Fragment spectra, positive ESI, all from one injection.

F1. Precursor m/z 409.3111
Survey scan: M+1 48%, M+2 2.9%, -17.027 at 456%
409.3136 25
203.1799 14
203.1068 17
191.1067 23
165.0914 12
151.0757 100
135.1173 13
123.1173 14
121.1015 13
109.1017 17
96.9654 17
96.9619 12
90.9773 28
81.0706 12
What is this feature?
The ion is C28H41O2+. (p = 0.99). tR 294 s. CE 27.5.
Annotated peaks: 409.3136 C28H41O2+ precursor; 203.1799 C15H23+; 203.1068 C13H15O2+; 191.1067 C12H15O2+; 165.0914 C10H13O2+; 151.0757 C9H11O2+; 135.1173 C10H15+; 123.1173 C9H15+; 121.1015 C9H13+; 109.1017 C8H13+; 81.0706 C6H9+
Candidates for C28H42O3 [M+H-H2O]+, with the chance of each: 13'-Hydroxy-gamma-tocotrienol, CC(=CCCC(C)=CCCC(C)=CCCC1(C)CCc2cc(O)c(C)c(C)c2O1)CO, p=12%; something else, p=88%

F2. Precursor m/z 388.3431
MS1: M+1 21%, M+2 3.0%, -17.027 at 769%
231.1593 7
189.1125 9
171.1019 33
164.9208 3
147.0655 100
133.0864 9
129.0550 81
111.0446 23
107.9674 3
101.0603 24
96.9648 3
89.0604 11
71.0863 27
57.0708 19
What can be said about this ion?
The ion is C22H46NO4+. (p = 1.00). tR 346 s. CE 27.5.
Annotated peaks: 231.1593 C12H23O4+; 189.1125 C9H17O4+; 171.1019 C9H15O3+; 147.0655 C6H11O4+; 129.0550 C6H9O3+; 111.0446 C6H7O2+; 101.0603 C5H9O2+; 71.0863 C5H11+; 57.0708 C4H9+

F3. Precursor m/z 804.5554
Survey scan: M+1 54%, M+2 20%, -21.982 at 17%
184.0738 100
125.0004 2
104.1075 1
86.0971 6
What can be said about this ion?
C46H79NO8P+; most likely C46H78NO8P as [M+H]+. No structure assigned. (p = 0.98). tR 472 s. CE 27.5.
Annotated peaks: 184.0738 C5H15NO4P+; 86.0971 C5H12N+

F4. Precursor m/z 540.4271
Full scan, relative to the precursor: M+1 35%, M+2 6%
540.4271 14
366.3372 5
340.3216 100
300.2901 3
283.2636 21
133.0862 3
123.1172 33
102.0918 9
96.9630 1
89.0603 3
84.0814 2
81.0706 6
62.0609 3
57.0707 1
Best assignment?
The ion is C31H58NO6+. (p = 0.99). tR 335 s. CE 27.5.
Annotated peaks: 540.4271 C31H58NO6+ precursor; 366.3372 C23H44NO2+; 340.3216 C21H42NO2+; 283.2636 C18H35O2+; 123.1172 C9H15+; 102.0918 C5H12NO+; 81.0706 C6H9+

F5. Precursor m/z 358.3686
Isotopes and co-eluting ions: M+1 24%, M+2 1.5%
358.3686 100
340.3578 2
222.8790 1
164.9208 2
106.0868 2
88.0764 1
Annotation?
The ion is C22H48NO2+. (p = 1.00). tR 236 s. CE 27.5.
Annotated peaks: 358.3686 C22H48NO2+ precursor; 340.3578 C22H46NO+ (H2O lost); 106.0868 C4H12NO2+; 88.0764 C4H10NO+
Candidates, with the chance of each: behenic-acid, CCCCCCCCCCCCCCCCCCCCCC(=O)O as [M+NH4]+, p=30%; Stearyldiethanolamine, CCCCCCCCCCCCCCCCCCN(CCO)CCO as [M+H]+, p=4%; something else, p=66%

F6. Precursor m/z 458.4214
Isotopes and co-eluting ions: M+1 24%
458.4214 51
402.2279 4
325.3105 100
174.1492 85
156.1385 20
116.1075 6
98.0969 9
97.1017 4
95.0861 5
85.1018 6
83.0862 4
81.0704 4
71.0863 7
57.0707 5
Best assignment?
The ion is C27H56NO4+. (p = 0.98). tR 308 s. CE 27.5.
Annotated peaks: 458.4214 C27H56NO4+ precursor; 325.3105 C21H41O2+; 174.1492 C9H20NO2+; 156.1385 C9H18NO+; 116.1075 C6H14NO+; 98.0969 C6H12N+; 97.1017 C7H13+; 95.0861 C7H11+; 85.1018 C6H13+; 81.0704 C6H9+; 71.0863 C5H11+; 57.0707 C4H9+

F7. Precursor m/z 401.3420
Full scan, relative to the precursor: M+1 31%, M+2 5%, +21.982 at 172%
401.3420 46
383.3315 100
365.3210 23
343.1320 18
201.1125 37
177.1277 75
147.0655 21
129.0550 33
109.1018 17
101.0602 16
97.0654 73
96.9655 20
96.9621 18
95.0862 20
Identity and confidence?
The ion is C27H45O2+. Likely class: Steroids and steroid derivatives. (p = 1.00). tR 331 s. CE 27.5.
Annotated peaks: 401.3420 C27H45O2+ precursor; 383.3315 C27H43O+ (H2O lost); 365.3210 C27H41+ (2 H2O lost); 177.1277 C12H17O+; 109.1018 C8H13+; 101.0602 C5H9O2+; 97.0654 C6H9O+; 95.0862 C7H11+

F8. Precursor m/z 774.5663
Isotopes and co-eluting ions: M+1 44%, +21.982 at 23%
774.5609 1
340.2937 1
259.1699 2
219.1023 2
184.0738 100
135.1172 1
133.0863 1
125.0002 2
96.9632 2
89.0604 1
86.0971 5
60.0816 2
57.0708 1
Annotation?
The ion is C42H81NO9P+. (p = 0.95). tR 470 s. CE 27.5.
Annotated peaks: 774.5609 C42H81NO9P+ precursor; 184.0738 C5H15NO4P+; 86.0971 C5H12N+

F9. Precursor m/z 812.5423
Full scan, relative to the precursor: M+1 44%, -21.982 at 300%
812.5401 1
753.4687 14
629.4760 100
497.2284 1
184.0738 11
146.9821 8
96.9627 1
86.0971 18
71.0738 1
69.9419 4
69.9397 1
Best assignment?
The ion is C42H80NNaO10P+. Another ion of the same compound would help confirm this. (p = 0.97). tR 341 s. CE 27.5.
Annotated peaks: 812.5401 C42H80NNaO10P+ precursor; 753.4687 C39H71NaO10P+ (C3H9N lost); 146.9821 C2H5NaO4P+; 86.0971 C5H12N+

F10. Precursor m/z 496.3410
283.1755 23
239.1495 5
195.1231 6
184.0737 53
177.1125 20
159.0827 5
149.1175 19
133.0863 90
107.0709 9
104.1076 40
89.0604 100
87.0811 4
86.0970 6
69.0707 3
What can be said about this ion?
The ion is C24H51NO7P+. (p = 0.98). tR 242 s. CE 27.5.
Annotated peaks: 184.0737 C5H15NO4P+; 149.1175 C7H17O3+; 107.0709 C4H11O3+; 104.1076 C5H14NO+; 87.0811 C5H11O+; 86.0970 C5H12N+

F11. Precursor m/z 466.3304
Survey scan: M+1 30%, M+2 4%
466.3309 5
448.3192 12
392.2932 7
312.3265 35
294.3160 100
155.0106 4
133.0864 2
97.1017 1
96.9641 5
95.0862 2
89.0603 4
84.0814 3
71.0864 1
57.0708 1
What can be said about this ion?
C23H49NO6P+; most likely C23H48NO6P as [M+H]+. No structure assigned. (p = 0.96). tR 314 s. CE 27.5.
Annotated peaks: 466.3309 C23H49NO6P+ precursor; 448.3192 C23H47NO5P+ (H2O lost); 392.2932 C20H43NO4P+ (C3H6O2 lost); 312.3265 C20H42NO+; 294.3160 C20H40N+; 155.0106 C3H8O5P+

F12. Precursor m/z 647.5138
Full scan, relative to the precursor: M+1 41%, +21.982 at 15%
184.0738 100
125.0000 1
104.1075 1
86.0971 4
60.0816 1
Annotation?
Level 3: SM 30:1;O2 | C35H71N2O6P | [M+H]+. tR 426 s. CE 27.5.
Annotated peaks: 184.0738 C5H15NO4P+; 86.0971 C5H12N+

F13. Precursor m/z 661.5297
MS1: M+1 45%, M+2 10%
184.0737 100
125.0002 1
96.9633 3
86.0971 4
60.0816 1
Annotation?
Lipid: SM 31:1;O2 (C36H73N2O6P, [M+H]+). tR 464 s. CE 27.5.
Annotated peaks: 184.0737 C5H15NO4P+; 86.0971 C5H12N+

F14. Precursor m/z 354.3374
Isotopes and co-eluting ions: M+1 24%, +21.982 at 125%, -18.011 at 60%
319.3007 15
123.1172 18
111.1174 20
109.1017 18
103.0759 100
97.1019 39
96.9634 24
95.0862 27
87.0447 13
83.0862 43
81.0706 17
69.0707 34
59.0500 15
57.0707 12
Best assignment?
The ion is C22H44NO2+. (p = 0.99). tR 262 s. CE 27.5.
Annotated peaks: 319.3007 C22H39O+ (H2O + NH3 lost); 123.1172 C9H15+; 111.1174 C8H15+; 109.1017 C8H13+; 103.0759 C5H11O2+; 97.1019 C7H13+; 95.0862 C7H11+; 87.0447 C4H7O2+; 83.0862 C6H11+; 81.0706 C6H9+; 69.0707 C5H9+; 59.0500 C3H7O+; 57.0707 C4H9+

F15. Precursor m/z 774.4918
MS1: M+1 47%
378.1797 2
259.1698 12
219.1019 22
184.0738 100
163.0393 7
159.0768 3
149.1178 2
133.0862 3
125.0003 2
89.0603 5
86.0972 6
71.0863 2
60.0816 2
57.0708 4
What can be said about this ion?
C40H73NO11P+ fits the precursor and fragments; [M+H]+ of C40H72NO11P. Structure not assigned. tR 374 s. CE 27.5.
Annotated peaks: 259.1698 C17H23O2+; 219.1019 C13H15O3+; 184.0738 C5H15NO4P+; 163.0393 C9H7O3+; 86.0972 C5H12N+; 57.0708 C4H9+

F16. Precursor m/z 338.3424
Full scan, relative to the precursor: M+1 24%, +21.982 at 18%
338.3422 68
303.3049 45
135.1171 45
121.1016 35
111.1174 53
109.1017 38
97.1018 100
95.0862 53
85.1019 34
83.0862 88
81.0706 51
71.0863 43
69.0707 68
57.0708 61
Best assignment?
The ion is C22H44NO+. Likely class: Fatty Acyls. Possibly formed in the source. (p = 1.00). tR 412 s. CE 27.5.
Annotated peaks: 338.3422 C22H44NO+ precursor; 303.3049 C22H39+ (H2O + NH3 lost); 135.1171 C10H15+; 121.1016 C9H13+; 111.1174 C8H15+; 109.1017 C8H13+; 97.1018 C7H13+; 95.0862 C7H11+; 85.1019 C6H13+; 83.0862 C6H11+; 81.0706 C6H9+; 71.0863 C5H11+; 69.0707 C5H9+; 57.0708 C4H9+

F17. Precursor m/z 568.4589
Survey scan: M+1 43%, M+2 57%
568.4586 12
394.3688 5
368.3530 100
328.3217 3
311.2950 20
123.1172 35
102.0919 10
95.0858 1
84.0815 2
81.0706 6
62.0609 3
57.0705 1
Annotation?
C33H62NO6+; most likely C33H61NO6 as [M+H]+. No structure assigned. (p = 0.97). tR 430 s. CE 27.5.
Annotated peaks: 568.4586 C33H62NO6+ precursor; 394.3688 C25H48NO2+; 368.3530 C23H46NO2+; 311.2950 C20H39O2+; 123.1172 C9H15+; 102.0919 C5H12NO+; 81.0706 C6H9+
Candidates for C33H61NO6 [M+H]+, with the chance of each: CCCCCCCCCCCCCCCCCC(=O)OCCN1C(C)(C)CC(OC(=O)CCC(=O)O)CC1(C)C (in silico), p=22%; something else, p=78%

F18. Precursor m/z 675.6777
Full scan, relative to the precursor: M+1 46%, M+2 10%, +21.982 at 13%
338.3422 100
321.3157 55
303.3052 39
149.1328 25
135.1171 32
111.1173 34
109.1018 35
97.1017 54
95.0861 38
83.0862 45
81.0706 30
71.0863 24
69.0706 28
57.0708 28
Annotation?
The ion is C44H87N2O2+. Likely class: Fatty Acyls. (p = 0.99). tR 416 s. CE 27.5.
Annotated peaks: 338.3422 C22H44NO+; 321.3157 C22H41O+; 303.3052 C22H39+; 149.1328 C11H17+; 135.1171 C10H15+; 111.1173 C8H15+; 109.1018 C8H13+; 97.1017 C7H13+; 95.0861 C7H11+; 83.0862 C6H11+; 81.0706 C6H9+; 71.0863 C5H11+; 69.0706 C5H9+; 57.0708 C4H9+

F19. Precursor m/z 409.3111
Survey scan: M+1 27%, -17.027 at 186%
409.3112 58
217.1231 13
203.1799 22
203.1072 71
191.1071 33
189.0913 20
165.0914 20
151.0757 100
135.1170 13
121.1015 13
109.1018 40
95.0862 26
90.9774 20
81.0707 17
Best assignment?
The ion is C28H41O2+. (p = 0.99). tR 391 s. CE 27.5.
Annotated peaks: 409.3112 C28H41O2+ precursor; 217.1231 C14H17O2+; 203.1799 C15H23+; 203.1072 C13H15O2+; 191.1071 C12H15O2+; 189.0913 C12H13O2+; 165.0914 C10H13O2+; 151.0757 C9H11O2+; 135.1170 C10H15+; 121.1015 C9H13+; 109.1018 C8H13+; 95.0862 C7H11+; 81.0707 C6H9+
Candidates for C28H42O3 [M+H-H2O]+, with the chance of each: 13'-Hydroxy-gamma-tocotrienol, CC(=CCCC(C)=CCCC(C)=CCCC1(C)CCc2cc(O)c(C)c(C)c2O1)CO, p=12%; something else, p=88%

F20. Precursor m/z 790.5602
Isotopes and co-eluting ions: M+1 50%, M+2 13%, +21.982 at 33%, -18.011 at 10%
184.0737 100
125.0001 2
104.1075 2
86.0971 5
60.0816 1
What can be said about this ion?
The ion is C42H81NO10P+. Likely class: Glycerophospholipids. (p = 0.99). tR 340 s. CE 27.5.
Annotated peaks: 184.0737 C5H15NO4P+; 86.0971 C5H12N+

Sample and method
Organism: Homo sapiens
Instrument: Thermo Q Exactive Orbitrap
Study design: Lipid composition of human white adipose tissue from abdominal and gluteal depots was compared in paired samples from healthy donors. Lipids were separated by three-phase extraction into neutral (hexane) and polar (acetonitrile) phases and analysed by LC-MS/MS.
This injection: clinical group: healthy; extract: acetonitrile phase (polar lipids); material: adipose tissue; chromatography: Reversed phase; Thermo Accucore C18 (150 x 2.1mm,2.6um); extraction phase: ACN
Data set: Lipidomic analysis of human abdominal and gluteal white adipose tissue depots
